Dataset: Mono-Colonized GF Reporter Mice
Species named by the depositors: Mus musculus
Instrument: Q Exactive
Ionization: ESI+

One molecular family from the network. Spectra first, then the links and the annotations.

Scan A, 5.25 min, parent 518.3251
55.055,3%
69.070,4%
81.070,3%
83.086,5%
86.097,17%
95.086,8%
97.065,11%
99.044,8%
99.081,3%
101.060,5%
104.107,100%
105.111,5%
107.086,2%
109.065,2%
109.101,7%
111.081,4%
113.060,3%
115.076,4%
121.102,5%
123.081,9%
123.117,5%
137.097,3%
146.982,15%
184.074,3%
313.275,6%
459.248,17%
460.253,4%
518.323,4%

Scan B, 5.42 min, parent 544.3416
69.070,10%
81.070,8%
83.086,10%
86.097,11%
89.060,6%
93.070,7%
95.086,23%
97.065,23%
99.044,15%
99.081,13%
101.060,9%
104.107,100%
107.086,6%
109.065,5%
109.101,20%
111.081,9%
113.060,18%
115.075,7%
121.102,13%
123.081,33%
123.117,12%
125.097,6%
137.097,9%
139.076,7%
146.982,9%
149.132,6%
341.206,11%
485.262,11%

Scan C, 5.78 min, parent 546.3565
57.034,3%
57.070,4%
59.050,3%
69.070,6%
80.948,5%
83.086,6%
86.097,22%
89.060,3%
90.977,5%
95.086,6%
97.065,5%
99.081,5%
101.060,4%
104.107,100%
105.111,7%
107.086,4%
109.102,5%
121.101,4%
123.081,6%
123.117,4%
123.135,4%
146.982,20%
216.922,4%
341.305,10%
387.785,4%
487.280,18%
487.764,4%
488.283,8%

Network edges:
A to C: +28.031, +C2H4
A to B: +26.016, +C2H2

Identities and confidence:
A: C24H50NO7P, [M+Na]+: LPC 16:0 or an isomer (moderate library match). The spectrum gives chain length, not branching or attachment site.
C: Tentative: LPC 18:0 (C26H54NO7P, [M+Na]+).
B: analog of A with +C2H2: C26H52NO7P as [M+Na]+ (level 3). Reads as C2H2 more (two carbons and a double bond).
